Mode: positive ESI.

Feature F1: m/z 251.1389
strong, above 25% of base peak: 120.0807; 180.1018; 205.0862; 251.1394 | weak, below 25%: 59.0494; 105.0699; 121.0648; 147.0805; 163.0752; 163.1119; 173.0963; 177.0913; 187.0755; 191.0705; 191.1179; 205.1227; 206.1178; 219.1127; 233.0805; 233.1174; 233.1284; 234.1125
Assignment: Ion formula C13H19N2O3+; adduct and structure open. Likely class: Carboxylic acids and derivatives. Confidence 1.00. tR 366 s.
Annotated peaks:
- 251.1394 C13H19N2O3+ precursor
- 234.1125 C13H16NO3+ (loss of NH3)
- 233.1284 C13H17N2O2+ (loss of H2O)
- 219.1127 C12H15N2O2+ (loss of CH4O)
- 206.1178 C12H16NO2+ (loss of CH3NO)
- 205.0862 C12H13O3+ (loss of CH6N2)
- 191.1179 C11H15N2O+ (loss of C2H4O2)
- 191.0705 C11H11O3+ (loss of C2H8N2)
- 187.0755 C12H11O2+ (loss of CH8N2O)
- 180.1018 C10H14NO2+ (loss of C3H5NO)
- 177.0913 C11H13O2+ (loss of C2H6N2O)
- 173.0963 C12H13O+ (loss of CH6N2O2)
- 163.1119 C11H15O+ (loss of C2H4N2O2)
- 163.0752 C10H11O2+ (loss of C3H8N2O)
- 147.0805 C10H11O+ (loss of C3H8N2O2)
- 121.0648 C8H9O+ (loss of C5H10N2O2)
- 120.0807 C8H10N+ (loss of C5H9NO3)
- 105.0699 C8H9+ (loss of C5H10N2O3)
- 59.0494 C3H7O+ (loss of C10H12N2O2)

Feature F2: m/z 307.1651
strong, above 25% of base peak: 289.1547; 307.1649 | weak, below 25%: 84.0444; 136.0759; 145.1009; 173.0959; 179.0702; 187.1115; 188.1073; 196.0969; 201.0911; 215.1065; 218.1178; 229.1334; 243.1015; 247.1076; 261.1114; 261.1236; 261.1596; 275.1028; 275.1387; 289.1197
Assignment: Likely formula C16H22N2O4 ([M+H]+, ion C16H23N2O4+). Confidence 0.80. tR 368 s.
Annotated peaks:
- 307.1649 C16H23N2O4+ precursor
- 289.1547 C16H21N2O3+ (loss of H2O)
- 275.1387 C15H19N2O3+ (loss of CH4O)
- 261.1596 C15H21N2O2+ (loss of CH2O2)
- 261.1236 C14H17N2O3+ (loss of C2H6O)
- 261.1114 C15H17O4+ (loss of CH6N2)
- 247.1076 C13H15N2O3+ (loss of C3H8O)
- 243.1015 C15H15O3+ (loss of CH8N2O)
- 229.1334 C14H17N2O+ (loss of C2H6O3)
- 218.1178 C13H16NO2+ (loss of C3H7NO2)
- 215.1065 C14H15O2+ (loss of C2H8N2O2)
- 201.0911 C13H13O2+ (loss of C3H10N2O2)
- 196.0969 C10H14NO3+ (loss of C6H9NO)
- 188.1073 C12H14NO+ (loss of C4H9NO3)
- 187.1115 C13H15O+ (loss of C3H8N2O3)
- 179.0702 C10H11O3+ (loss of C6H12N2O)
- 173.0959 C12H13O+ (loss of C4H10N2O3)
- 145.1009 C11H13+ (loss of C5H10N2O4)
- 136.0759 C8H10NO+ (loss of C8H13NO3)
- 84.0444 C4H6NO+

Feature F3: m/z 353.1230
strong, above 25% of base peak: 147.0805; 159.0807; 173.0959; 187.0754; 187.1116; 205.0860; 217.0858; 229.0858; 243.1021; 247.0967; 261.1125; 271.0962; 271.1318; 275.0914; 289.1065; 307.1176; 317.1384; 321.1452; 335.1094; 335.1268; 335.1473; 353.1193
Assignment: Likely formula C17H20O8 ([M+H]+, ion C17H21O8+). Confidence 0.85. tR 369 s.
Annotated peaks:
- 353.1193 C17H21O8+ precursor
- 307.1176 C16H19O6+ (loss of CH2O2)
- 289.1065 C16H17O5+ (loss of CH2O2 + H2O)
- 275.0914 C15H15O5+ (loss of C2H6O3)
- 271.0962 C16H15O4+ (loss of CH6O4)
- 261.1125 C15H17O4+ (loss of C2H4O4)
- 247.0967 C14H15O4+ (loss of C3H6O4)
- 243.1021 C15H15O3+ (loss of C2H6O5)
- 229.0858 C14H13O3+ (loss of C3H8O5)
- 217.0858 C13H13O3+ (loss of C4H8O5)
- 205.0860 C12H13O3+ (loss of C5H8O5)
- 187.1116 C13H15O+ (loss of C4H6O7)
- 187.0754 C12H11O2+ (loss of C5H10O6)
- 173.0959 C12H13O+ (loss of C5H8O7)
- 159.0807 C11H11O+ (loss of C6H10O7)
- 147.0805 C10H11O+

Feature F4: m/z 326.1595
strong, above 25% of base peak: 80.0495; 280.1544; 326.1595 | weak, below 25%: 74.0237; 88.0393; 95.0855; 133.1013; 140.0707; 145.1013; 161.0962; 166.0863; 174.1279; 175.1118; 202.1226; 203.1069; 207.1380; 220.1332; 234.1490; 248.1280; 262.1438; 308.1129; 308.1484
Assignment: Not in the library, but it fragments like 3-Pyrrolidineacetic acid, 2-carboxy-4-[(1Z,3E,5R)-5-carboxy-1-methyl-1,3-hexadien-1-yl]-, (2S,3S,4S)- (CC(=CC=CC(C)C(=O)O)C1CNC(C(=O)O)C1CC(=O)O) offset by +14.0157 = +CH2. That gives C16H23NO6 ([M+H]+). Likely change: one more CH2 (methylated form or homolog). The formula is firmer than the structure. tR 371 s.
Annotated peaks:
- 326.1595 C16H24NO6+ precursor
- 308.1484 C16H22NO5+ (loss of H2O)
- 280.1544 C15H22NO4+ (loss of CH2O2)
- 262.1438 C15H20NO3+ (loss of CH2O2 + H2O)
- 248.1280 C14H18NO3+ (loss of C2H6O3)
- 234.1490 C14H20NO2+ (loss of C2H4O4)
- 220.1332 C13H18NO2+ (loss of C3H6O4)
- 207.1380 C13H19O2+ (loss of C3H5NO4)
- 203.1069 C13H15O2+ (loss of C3H9NO4)
- 202.1226 C13H16NO+ (loss of C3H8O5)
- 175.1118 C12H15O+ (loss of C4H9NO5)
- 174.1279 C12H16N+ (loss of C4H8O6)
- 166.0863 C9H12NO2+ (loss of C7H12O4)
- 161.0962 C11H13O+ (loss of C5H11NO5)
- 145.1013 C11H13+ (loss of C5H11NO6)
- 140.0707 C7H10NO2+ (loss of C9H14O4)
- 133.1013 C10H13+ (loss of C6H11NO6)
- 95.0855 C7H11+
- 88.0393 C3H6NO2+
- 80.0495 C5H6N+

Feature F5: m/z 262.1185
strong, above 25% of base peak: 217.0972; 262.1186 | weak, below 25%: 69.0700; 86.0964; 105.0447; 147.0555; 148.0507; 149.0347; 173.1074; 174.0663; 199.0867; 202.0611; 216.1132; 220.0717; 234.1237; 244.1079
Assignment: Imazapyr, C13H15N3O3, [M+H]+, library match (level 2). SMILES C(=O)(O)c1cccnc1C1=NC(C)(C(C)C)C(=O)N1. tR 372 s.
Annotated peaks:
- 262.1186 C13H16N3O3+ precursor
- 244.1079 C13H14N3O2+ (loss of H2O)
- 234.1237 C12H16N3O2+ (loss of CO)
- 220.0717 C10H10N3O3+ (loss of C3H6)
- 217.0972 C12H13N2O2+ (loss of CH3NO)
- 216.1132 C12H14N3O+ (loss of CH2O2)
- 202.0611 C10H8N3O2+ (loss of C3H8O)
- 199.0867 C12H11N2O+ (loss of CH5NO2)
- 174.0663 C9H8N3O+ (loss of C4H8O2)
- 173.1074 C11H13N2+ (loss of C2H3NO3)
- 149.0347 C7H5N2O2+ (loss of C6H11NO)
- 148.0507 C7H6N3O+ (loss of C6H10O2)
- 147.0555 C8H7N2O+ (loss of C5H9NO2)
- 105.0447 C6H5N2+ (loss of C7H11NO3)
- 86.0964 C5H12N+ (loss of C8H4N2O3)
- 69.0700 C5H9+ (loss of C8H7N3O3)

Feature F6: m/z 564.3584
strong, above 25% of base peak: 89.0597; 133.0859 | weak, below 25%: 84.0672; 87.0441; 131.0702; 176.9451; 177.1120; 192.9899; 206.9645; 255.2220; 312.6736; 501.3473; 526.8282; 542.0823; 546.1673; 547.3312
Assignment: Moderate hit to dodecaethylene glycol, OCCOCCOCCOCCOCCOCCOCCOCCOCCOCCOCCOCCO; C24H50O13 as [M+NH4]+. The formula is firmer than the structure. Belongs to Organooxygen compounds. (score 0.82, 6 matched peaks). tR 372 s.
Annotated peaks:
- 547.3312 C24H51O13+ (loss of NH3)
- 177.1120 C8H17O4+
- 133.0859 C6H13O3+
- 131.0702 C6H11O3+
- 89.0597 C4H9O2+
- 87.0441 C4H7O2+

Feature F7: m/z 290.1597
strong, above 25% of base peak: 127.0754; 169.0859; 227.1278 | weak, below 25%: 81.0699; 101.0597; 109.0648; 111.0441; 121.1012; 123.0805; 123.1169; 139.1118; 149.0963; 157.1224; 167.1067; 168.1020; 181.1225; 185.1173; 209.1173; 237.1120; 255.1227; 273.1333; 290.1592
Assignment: Ion formula C13H24NO6+; adduct and structure open. Confidence 0.99. tR 374 s.
Annotated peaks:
- 290.1592 C13H24NO6+ precursor
- 273.1333 C13H21O6+ (loss of NH3)
- 255.1227 C13H19O5+ (loss of H2O + NH3)
- 227.1278 C12H19O4+ (loss of CH5NO2)
- 185.1173 C10H17O3+ (loss of C3H7NO3)
- 169.0859 C9H13O3+ (loss of C4H11NO3)
- 168.1020 C9H14NO2+ (loss of C4H10O4)
- 167.1067 C10H15O2+ (loss of C3H9NO4)
- 157.1224 C9H17O2+ (loss of C4H7NO4)
- 139.1118 C9H15O+ (loss of C4H9NO5)
- 127.0754 C7H11O2+ (loss of C6H13NO4)
- 123.0805 C8H11O+ (loss of C5H13NO5)
- 121.1012 C9H13+ (loss of C4H11NO6)
- 111.0441 C6H7O2+ (loss of C7H17NO4)
- 109.0648 C7H9O+ (loss of C6H15NO5)
- 101.0597 C5H9O2+ (loss of C8H15NO4)

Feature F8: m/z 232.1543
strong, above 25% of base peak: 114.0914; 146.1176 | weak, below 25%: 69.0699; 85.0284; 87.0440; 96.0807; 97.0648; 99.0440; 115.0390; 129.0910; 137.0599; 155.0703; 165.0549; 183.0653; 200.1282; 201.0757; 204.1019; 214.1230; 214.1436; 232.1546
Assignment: Ion formula C11H22NO4+; adduct and structure open. Likely class: Fatty Acyls. Confidence 1.00. tR 374 s.
Annotated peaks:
- 232.1546 C11H22NO4+ precursor
- 214.1436 C11H20NO3+ (loss of H2O)
- 200.1282 C10H18NO3+ (loss of CH4O)
- 155.0703 C8H11O3+ (loss of C3H11NO)
- 146.1176 C7H16NO2+ (loss of C4H6O2)
- 129.0910 C7H13O2+ (loss of C4H9NO2)
- 115.0390 C5H7O3+ (loss of C6H15NO)
- 114.0914 C6H12NO+ (loss of C5H10O3)
- 99.0440 C5H7O2+ (loss of C6H15NO2)
- 97.0648 C6H9O+ (loss of C5H13NO3)
- 96.0807 C6H10N+ (loss of C5H12O4)
- 87.0440 C4H7O2+ (loss of C7H15NO2)
- 85.0284 C4H5O2+ (loss of C7H17NO2)
- 69.0699 C5H9+ (loss of C6H13NO4)

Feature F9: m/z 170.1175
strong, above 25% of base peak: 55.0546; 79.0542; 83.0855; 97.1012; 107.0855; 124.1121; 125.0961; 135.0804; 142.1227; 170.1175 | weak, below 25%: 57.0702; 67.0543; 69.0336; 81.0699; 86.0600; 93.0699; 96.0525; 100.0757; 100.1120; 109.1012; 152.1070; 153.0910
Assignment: Ion formula C9H16NO2+; adduct and structure open. Confidence 1.00. tR 378 s.
Annotated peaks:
- 170.1175 C9H16NO2+ precursor
- 153.0910 C9H13O2+ (loss of NH3)
- 152.1070 C9H14NO+ (loss of H2O)
- 142.1227 C8H16NO+ (loss of CO)
- 135.0804 C9H11O+ (loss of H2O + NH3)
- 125.0961 C8H13O+ (loss of CH3NO)
- 124.1121 C8H14N+ (loss of CH2O2)
- 109.1012 C8H13+ (loss of CH3NO2)
- 107.0855 C8H11+ (loss of CH5NO2)
- 100.1120 C6H14N+ (loss of C3H2O2)
- 100.0757 C5H10NO+ (loss of C4H6O)
- 97.1012 C7H13+ (loss of C2H3NO2)
- 93.0699 C7H9+ (loss of C2H7NO2)
- 86.0600 C4H8NO+ (loss of C5H8O)
- 83.0855 C6H11+ (loss of C3H5NO2)
- 81.0699 C6H9+ (loss of C3H7NO2)
- 79.0542 C6H7+ (loss of C3H9NO2)
- 69.0336 C4H5O+ (loss of C5H11NO)
- 67.0543 C5H7+ (loss of C4H9NO2)
- 57.0702 C4H9+ (loss of C5H7NO2)
- 55.0546 C4H7+ (loss of C5H9NO2)

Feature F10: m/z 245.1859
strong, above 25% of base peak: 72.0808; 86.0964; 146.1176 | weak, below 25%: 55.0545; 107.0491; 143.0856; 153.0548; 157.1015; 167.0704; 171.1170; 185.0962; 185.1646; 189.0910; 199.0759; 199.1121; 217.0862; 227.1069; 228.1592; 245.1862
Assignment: Likely formula C12H24N2O3 ([M+H]+, ion C12H25N2O3+). Likely class: Carboxylic acids and derivatives. Confidence 0.98. tR 379 s.
Candidates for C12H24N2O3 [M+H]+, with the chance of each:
- COC(=O)C(CC(C)C)NC(=O)C(N)C(C)C: 0.19
- other: 0.81
Annotated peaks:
- 245.1862 C12H25N2O3+ precursor
- 228.1592 C12H22NO3+ (loss of NH3)
- 185.1646 C10H21N2O+ (loss of C2H4O2)
- 146.1176 C7H16NO2+ (loss of C5H9NO)
- 86.0964 C5H12N+ (loss of C7H13NO3)
- 72.0808 C4H10N+ (loss of C8H15NO3)

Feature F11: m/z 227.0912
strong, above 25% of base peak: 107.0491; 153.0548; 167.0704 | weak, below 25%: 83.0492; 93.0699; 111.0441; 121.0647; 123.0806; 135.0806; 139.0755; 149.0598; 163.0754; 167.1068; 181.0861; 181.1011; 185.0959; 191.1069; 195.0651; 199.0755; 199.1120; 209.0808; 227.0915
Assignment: Ion formula C11H15O5+; adduct and structure open. Confidence 1.00. tR 379 s.
Annotated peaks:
- 227.0915 C11H15O5+ precursor
- 209.0808 C11H13O4+ (loss of H2O)
- 195.0651 C10H11O4+ (loss of CH4O)
- 181.0861 C10H13O3+ (loss of CH2O2)
- 167.0704 C9H11O3+ (loss of C2H4O2)
- 163.0754 C10H11O2+ (loss of CH2O2 + H2O)
- 153.0548 C8H9O3+ (loss of C3H6O2)
- 149.0598 C9H9O2+ (loss of C2H6O3)
- 139.0755 C8H11O2+ (loss of C3H4O3)
- 135.0806 C9H11O+ (loss of C2H4O4)
- 123.0806 C8H11O+ (loss of C3H4O4)
- 121.0647 C8H9O+ (loss of C3H6O4)
- 111.0441 C6H7O2+ (loss of C5H8O3)
- 107.0491 C7H7O+ (loss of C4H8O4)
- 93.0699 C7H9+ (loss of C4H6O5)
- 83.0492 C5H7O+ (loss of C6H8O4)

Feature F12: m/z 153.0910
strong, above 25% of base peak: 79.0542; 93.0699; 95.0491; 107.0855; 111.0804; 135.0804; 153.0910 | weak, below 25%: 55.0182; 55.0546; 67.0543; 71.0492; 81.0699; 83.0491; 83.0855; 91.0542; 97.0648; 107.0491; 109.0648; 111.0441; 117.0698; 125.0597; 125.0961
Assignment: Ion formula C9H13O2+; adduct and structure open. Possibly formed in the source. Confidence 1.00. tR 380 s.
Annotated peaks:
- 153.0910 C9H13O2+ precursor
- 135.0804 C9H11O+ (loss of H2O)
- 125.0961 C8H13O+ (loss of CO)
- 125.0597 C7H9O2+ (loss of C2H4)
- 117.0698 C9H9+ (loss of 2 H2O)
- 111.0804 C7H11O+ (loss of C2H2O)
- 109.0648 C7H9O+ (loss of C2H4O)
- 107.0855 C8H11+ (loss of CH2O2)
- 107.0491 C7H7O+ (loss of C2H6O)
- 95.0491 C6H7O+ (loss of C3H6O)
- 93.0699 C7H9+ (loss of C2H4O2)
- 91.0542 C7H7+ (loss of C2H6O2)
- 83.0855 C6H11+ (loss of C3H2O2)
- 83.0491 C5H7O+ (loss of C4H6O)
- 79.0542 C6H7+ (loss of C3H6O2)
- 71.0492 C4H7O+ (loss of C5H6O)
- 67.0543 C5H7+ (loss of C4H6O2)
- 55.0182 C3H3O+ (loss of C6H10O)

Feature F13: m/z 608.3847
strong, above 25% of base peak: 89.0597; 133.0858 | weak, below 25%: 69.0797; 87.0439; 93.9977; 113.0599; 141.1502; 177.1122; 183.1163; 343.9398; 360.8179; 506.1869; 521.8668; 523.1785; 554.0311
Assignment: HO-PEG13-OH, OCCOCCOCCOCCOCCOCCOCCOCCOCCOCCOCCOCCOCCO; C26H54O14, [M+NH4]+. No standard was run. Likely class: Organooxygen compounds. Confidence 0.94. tR 380 s.
Candidates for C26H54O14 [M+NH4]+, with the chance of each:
- HO-PEG13-OH, OCCOCCOCCOCCOCCOCCOCCOCCOCCOCCOCCOCCOCCO: 0.94
- other: 0.06
Annotated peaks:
- 183.1163 C14H15+
- 177.1122 C8H17O4+ (piece *CCOCCOCCOCCO)
- 133.0858 C6H13O3+ (piece *CCOCCOCCO)
- 113.0599 C6H9O2+
- 89.0597 C4H9O2+ (piece *CCOCCO)
- 87.0439 C4H7O2+

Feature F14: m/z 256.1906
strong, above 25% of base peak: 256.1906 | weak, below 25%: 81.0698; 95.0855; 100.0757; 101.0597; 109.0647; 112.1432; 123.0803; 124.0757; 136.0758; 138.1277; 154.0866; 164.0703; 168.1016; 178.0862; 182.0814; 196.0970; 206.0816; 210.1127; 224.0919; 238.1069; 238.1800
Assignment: Ion formula C14H26NO3+; adduct and structure open. Confidence 0.99. tR 381 s.
Annotated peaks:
- 256.1906 C14H26NO3+ precursor
- 238.1800 C14H24NO2+ (loss of H2O)
- 168.1016 C9H14NO2+ (loss of C5H12O)
- 154.0866 C8H12NO2+ (loss of C6H14O)
- 138.1277 C9H16N+ (loss of C5H10O3)
- 136.0758 C8H10NO+ (loss of C6H16O2)
- 124.0757 C7H10NO+ (loss of C7H16O2)
- 123.0803 C8H11O+ (loss of C6H15NO2)
- 109.0647 C7H9O+ (loss of C7H17NO2)
- 101.0597 C5H9O2+ (loss of C9H17NO)
- 100.0757 C5H10NO+ (loss of C9H16O2)
- 95.0855 C7H11+ (loss of C7H15NO3)
- 81.0698 C6H9+ (loss of C8H17NO3)

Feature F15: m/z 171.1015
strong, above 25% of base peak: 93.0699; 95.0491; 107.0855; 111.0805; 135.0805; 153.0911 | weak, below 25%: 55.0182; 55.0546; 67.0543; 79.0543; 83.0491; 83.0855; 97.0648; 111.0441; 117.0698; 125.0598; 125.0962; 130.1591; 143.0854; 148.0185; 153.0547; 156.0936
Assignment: Likely formula C9H14O3 ([M+H]+, ion C9H15O3+). Confidence 0.97. tR 381 s.
Candidates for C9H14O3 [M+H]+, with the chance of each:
- 5-(4-oxopentyl)oxolan-2-one, CC(=O)CCCC1CCC(=O)O1: 0.29
- 6-(3-oxobutyl)oxan-2-one, CC(=O)CCC1CCCC(=O)O1: 0.08
- other: 0.63
Annotated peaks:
- 153.0911 C9H13O2+ (loss of H2O)
- 135.0805 C9H11O+ (loss of 2 H2O)
- 125.0962 C8H13O+ (loss of CH2O2)
- 125.0598 C7H9O2+ (loss of C2H6O)
- 117.0698 C9H9+ (loss of 3 H2O)
- 111.0805 C7H11O+ (loss of C2H4O2)
- 111.0441 C6H7O2+ (loss of C3H8O)
- 107.0855 C8H11+ (loss of CH2O2 + H2O)
- 97.0648 C6H9O+ (loss of C3H6O2)
- 95.0491 C6H7O+ (loss of C3H8O2)
- 93.0699 C7H9+ (loss of C2H6O3)
- 83.0855 C6H11+ (loss of C3H4O3)
- 83.0491 C5H7O+ (loss of C4H8O2)
- 79.0543 C6H7+ (loss of C3H8O3)
- 67.0543 C5H7+ (loss of C4H8O3)
- 55.0546 C4H7+ (loss of C5H8O3)
- 55.0182 C3H3O+ (loss of C6H12O2)

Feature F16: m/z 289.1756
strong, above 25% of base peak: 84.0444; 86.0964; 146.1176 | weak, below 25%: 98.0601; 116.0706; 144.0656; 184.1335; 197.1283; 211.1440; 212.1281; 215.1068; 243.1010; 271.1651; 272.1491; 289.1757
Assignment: Likely formula C13H24N2O5 ([M+H]+, ion C13H25N2O5+). Likely class: Carboxylic acids and derivatives. Confidence 0.99. tR 381 s.
Candidates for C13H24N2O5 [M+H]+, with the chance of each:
- COC(=O)C(N)CCC(=O)NC(CC(C)C)C(=O)OC (in silico): 0.13
- other: 0.87
Annotated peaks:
- 289.1757 C13H25N2O5+ precursor
- 272.1491 C13H22NO5+ (loss of NH3)
- 271.1651 C13H23N2O4+ (loss of H2O)
- 212.1281 C11H18NO3+ (loss of C2H7NO2)
- 211.1440 C11H19N2O2+ (loss of C2H6O3)
- 197.1283 C10H17N2O2+ (loss of C3H8O3)
- 146.1176 C7H16NO2+ (loss of C6H9NO3)
- 144.0656 C6H10NO3+ (loss of C7H15NO2)
- 116.0706 C5H10NO2+ (loss of C8H15NO3)
- 98.0601 C5H8NO+ (loss of C8H17NO4)
- 86.0964 C5H12N+
- 84.0444 C4H6NO+

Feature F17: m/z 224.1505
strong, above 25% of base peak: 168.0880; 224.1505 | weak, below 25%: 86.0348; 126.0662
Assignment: Likely formula C10H17N5O ([M+H]+, ion C10H18N5O+). Likely class: Triazines. Confidence 1.00. tR 383 s.
Candidates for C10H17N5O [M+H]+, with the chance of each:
- CC(C)(C)Nc1nc(NC2CC2)nc(=O)[nH]1: 0.49
- C=CCOc1nc(N)nc(NC(C)(C)C)n1 (in silico): 0.04
- other: 0.47
Annotated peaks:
- 224.1505 C10H18N5O+ precursor
- 168.0880 C6H10N5O+ (loss of C4H8)
- 126.0662 C5H8N3O+ (loss of C5H10N2)

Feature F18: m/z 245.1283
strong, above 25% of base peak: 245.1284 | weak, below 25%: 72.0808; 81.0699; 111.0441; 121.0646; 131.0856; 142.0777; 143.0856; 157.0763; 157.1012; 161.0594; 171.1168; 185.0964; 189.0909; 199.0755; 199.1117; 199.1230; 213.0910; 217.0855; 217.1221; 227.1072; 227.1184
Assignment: Ion formula C14H17N2O2+; adduct and structure open. Confidence 0.99. tR 385 s.
Annotated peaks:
- 245.1284 C14H17N2O2+ precursor
- 227.1184 C14H15N2O+ (loss of H2O)
- 199.1230 C13H15N2+ (loss of CH2O2)
- 199.0755 C13H11O2+ (loss of CH6N2)
- 189.0909 C12H13O2+ (loss of C2H4N2)
- 185.0964 C13H13O+ (loss of CH4N2O)
- 171.1168 C13H15+ (loss of CH2N2O2)
- 161.0594 C10H9O2+ (loss of C4H8N2)
- 157.1012 C12H13+ (loss of C2H4N2O2)
- 157.0763 C10H9N2+ (loss of C4H8O2)
- 143.0856 C11H11+ (loss of C3H6N2O2)
- 142.0777 C11H10+•
- 131.0856 C10H11+ (loss of C4H6N2O2)
- 121.0646 C8H9O+ (loss of C6H8N2O)
- 111.0441 C6H7O2+ (loss of C8H10N2)
- 81.0699 C6H9+ (loss of C8H8N2O2)
- 72.0808 C4H10N+ (loss of C10H7NO2)

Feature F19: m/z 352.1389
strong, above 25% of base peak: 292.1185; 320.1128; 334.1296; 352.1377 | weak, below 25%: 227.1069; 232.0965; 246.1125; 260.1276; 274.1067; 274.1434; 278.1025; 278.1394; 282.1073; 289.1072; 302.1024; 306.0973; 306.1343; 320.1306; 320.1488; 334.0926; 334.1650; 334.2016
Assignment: Likely formula C17H21NO7 ([M+H]+, ion C17H22NO7+). Confidence 0.84. tR 385 s.
Annotated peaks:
- 352.1377 C17H22NO7+ precursor
- 334.1296 C17H20NO6+ (loss of H2O)
- 320.1128 C16H18NO6+ (loss of CH4O)
- 306.1343 C16H20NO5+ (loss of CH2O2)
- 306.0973 C15H16NO6+ (loss of C2H6O)
- 302.1024 C16H16NO5+ (loss of CH6O2)
- 292.1185 C15H18NO5+ (loss of C2H4O2)
- 289.1072 C16H17O5+ (loss of CH5NO2)
- 278.1394 C15H20NO4+ (loss of C2H2O3)
- 278.1025 C14H16NO5+ (loss of C3H6O2)
- 274.1434 C16H20NO3+ (loss of CH2O4)
- 274.1067 C15H16NO4+ (loss of C2H6O3)
- 260.1276 C15H18NO3+ (loss of C2H4O4)
- 246.1125 C14H16NO3+ (loss of C3H6O4)
- 232.0965 C13H14NO3+ (loss of C4H8O4)
- 227.1069 C15H15O2+ (loss of C2H7NO5)

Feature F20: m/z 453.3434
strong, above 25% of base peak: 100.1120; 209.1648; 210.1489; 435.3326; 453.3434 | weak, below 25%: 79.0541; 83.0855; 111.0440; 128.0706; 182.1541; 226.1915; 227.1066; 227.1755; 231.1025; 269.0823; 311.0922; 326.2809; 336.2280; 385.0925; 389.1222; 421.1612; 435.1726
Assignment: Ion formula C24H45N4O4+; adduct and structure open. Likely class: Lactams. Confidence 1.00. tR 386 s.
Annotated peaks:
- 453.3434 C24H45N4O4+ precursor
- 435.3326 C24H43N4O3+ (loss of H2O)
- 336.2280 C18H30N3O3+ (loss of C6H15NO)
- 326.2809 C18H36N3O2+ (loss of C6H9NO2)
- 231.1025 C14H15O3+
- 227.1755 C12H23N2O2+
- 227.1066 C15H15O2+
- 226.1915 C12H24N3O+
- 210.1489 C12H20NO2+
- 209.1648 C12H21N2O+
- 182.1541 C11H20NO+
- 128.0706 C6H10NO2+
- 111.0440 C6H7O2+
- 100.1120 C6H14N+
- 83.0855 C6H11+
- 79.0541 C6H7+

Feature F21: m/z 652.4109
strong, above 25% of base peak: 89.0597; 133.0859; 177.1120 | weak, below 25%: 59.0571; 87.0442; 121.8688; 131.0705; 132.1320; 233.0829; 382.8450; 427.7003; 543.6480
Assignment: Formula C28H58O15, ion [M+NH4]+. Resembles HO-PEG14-OH (OCCOCCOCCOCCOCCOCCOCCOCCOCCOCCOCCOCCOCCOCCO) but not peak for peak; possibly an isomer. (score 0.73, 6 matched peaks). tR 386 s.
Annotated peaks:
- 177.1120 C8H17O4+
- 133.0859 C6H13O3+
- 131.0705 C6H11O3+
- 89.0597 C4H9O2+
- 87.0442 C4H7O2+

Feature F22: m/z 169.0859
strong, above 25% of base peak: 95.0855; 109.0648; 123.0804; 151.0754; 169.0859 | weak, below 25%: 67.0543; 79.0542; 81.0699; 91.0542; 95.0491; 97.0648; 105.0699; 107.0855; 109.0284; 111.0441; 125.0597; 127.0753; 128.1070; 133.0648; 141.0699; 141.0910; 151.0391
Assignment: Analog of Terrein (CCCC1CC(=O)C(=O)C1=O); mass difference +14.0157, +CH2. That gives C9H12O3 ([M+H]+). The formula is firmer than the structure. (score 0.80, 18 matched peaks). tR 387 s.
Annotated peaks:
- 169.0859 C9H13O3+ precursor
- 151.0754 C9H11O2+ (loss of H2O)
- 141.0910 C8H13O2+ (loss of CO)
- 133.0648 C9H9O+ (loss of 2 H2O)
- 127.0753 C7H11O2+ (loss of C2H2O)
- 125.0597 C7H9O2+ (loss of C2H4O)
- 123.0804 C8H11O+ (loss of CH2O2)
- 111.0441 C6H7O2+ (loss of C3H6O)
- 109.0648 C7H9O+ (loss of C2H4O2)
- 109.0284 C6H5O2+ (loss of C3H8O)
- 107.0855 C8H11+ (loss of CH2O3)
- 105.0699 C8H9+ (loss of CH2O2 + H2O)
- 97.0648 C6H9O+ (loss of C3H4O2)
- 95.0855 C7H11+ (loss of C2H2O3)
- 95.0491 C6H7O+ (loss of C3H6O2)
- 91.0542 C7H7+ (loss of C2H6O3)
- 81.0699 C6H9+ (loss of C3H4O3)
- 79.0542 C6H7+ (loss of C3H6O3)
- 67.0543 C5H7+ (loss of C4H6O3)

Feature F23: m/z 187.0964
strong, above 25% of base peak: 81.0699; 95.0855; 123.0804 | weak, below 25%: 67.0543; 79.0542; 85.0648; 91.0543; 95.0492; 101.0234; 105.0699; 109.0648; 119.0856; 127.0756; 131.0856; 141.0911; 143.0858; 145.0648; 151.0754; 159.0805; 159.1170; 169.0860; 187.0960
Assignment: Likely formula C9H14O4 ([M+H]+, ion C9H15O4+). Confidence 0.80. tR 387 s.
Annotated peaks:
- 187.0960 C9H15O4+ precursor
- 169.0860 C9H13O3+ (loss of H2O)
- 151.0754 C9H11O2+ (loss of 2 H2O)
- 141.0911 C8H13O2+ (loss of CH2O2)
- 127.0756 C7H11O2+ (loss of C2H4O2)
- 123.0804 C8H11O+ (loss of CH2O2 + H2O)
- 105.0699 C8H9+ (loss of CH6O4)
- 95.0855 C7H11+ (loss of C2H4O4)
- 81.0699 C6H9+ (loss of C3H6O4)
- 79.0542 C6H7+ (loss of C3H8O4)

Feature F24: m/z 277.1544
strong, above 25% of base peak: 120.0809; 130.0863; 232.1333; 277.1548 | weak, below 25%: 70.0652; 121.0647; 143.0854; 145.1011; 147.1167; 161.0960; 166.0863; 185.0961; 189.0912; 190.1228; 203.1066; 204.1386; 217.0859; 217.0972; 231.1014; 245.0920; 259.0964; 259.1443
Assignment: Ion formula probably C15H21N2O3+. Confidence 0.79. tR 388 s.
Annotated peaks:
- 277.1548 C15H21N2O3+ precursor
- 259.1443 C15H19N2O2+ (loss of H2O)
- 232.1333 C14H18NO2+ (loss of CH3NO)
- 231.1014 C14H15O3+ (loss of CH6N2)
- 217.0972 C12H13N2O2+ (loss of C3H8O)
- 217.0859 C13H13O3+ (loss of C2H8N2)
- 204.1386 C13H18NO+ (loss of C2H3NO2)
- 203.1066 C13H15O2+ (loss of C2H6N2O)
- 190.1228 C12H16NO+ (loss of C3H5NO2)
- 189.0912 C12H13O2+ (loss of C3H8N2O)
- 185.0961 C13H13O+ (loss of C2H8N2O2)
- 166.0863 C9H12NO2+ (loss of C6H9NO)
- 161.0960 C11H13O+ (loss of C4H8N2O2)
- 147.1167 C11H15+ (loss of C4H6N2O3)
- 145.1011 C11H13+ (loss of C4H8N2O3)
- 143.0854 C11H11+ (loss of C4H10N2O3)
- 130.0863 C6H12NO2+ (loss of C9H9NO)
- 121.0647 C8H9O+ (loss of C7H12N2O2)
- 120.0809 C8H10N+ (loss of C7H11NO3)
- 70.0652 C4H8N+

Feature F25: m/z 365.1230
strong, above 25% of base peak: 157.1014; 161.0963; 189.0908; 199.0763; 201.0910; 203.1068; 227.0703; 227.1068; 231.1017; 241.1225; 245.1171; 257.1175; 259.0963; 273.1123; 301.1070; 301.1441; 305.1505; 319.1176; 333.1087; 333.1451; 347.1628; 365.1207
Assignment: Ion formula probably C18H21O8+. Confidence 0.84. tR 389 s.
Annotated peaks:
- 365.1207 C18H21O8+ precursor
- 319.1176 C17H19O6+ (loss of CH2O2)
- 301.1070 C17H17O5+ (loss of CH2O2 + H2O)
- 273.1123 C16H17O4+ (loss of C2H4O4)
- 259.0963 C15H15O4+ (loss of C3H6O4)
- 257.1175 C16H17O3+ (loss of C2H4O5)
- 245.1171 C15H17O3+ (loss of C3H4O5)
- 241.1225 C16H17O2+ (loss of C2H4O6)
- 231.1017 C14H15O3+ (loss of C4H6O5)
- 227.1068 C15H15O2+ (loss of C3H6O6)
- 227.0703 C14H11O3+ (loss of C4H10O5)
- 203.1068 C13H15O2+ (loss of C5H6O6)
- 201.0910 C13H13O2+ (loss of C5H8O6)
- 199.0763 C13H11O2+ (loss of C5H10O6)
- 189.0908 C12H13O2+ (loss of C6H8O6)
- 161.0963 C11H13O+
- 157.1014 C12H13+

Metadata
Listed for the study as a whole: Synechococcus, environmental samples
Acquired on: Q Exactive
Preparation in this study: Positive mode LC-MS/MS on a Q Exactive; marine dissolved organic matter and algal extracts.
Method: positive mode MS/MS, Q Exactive
Study: DOM Interlab-LCMS 2021 - lab22
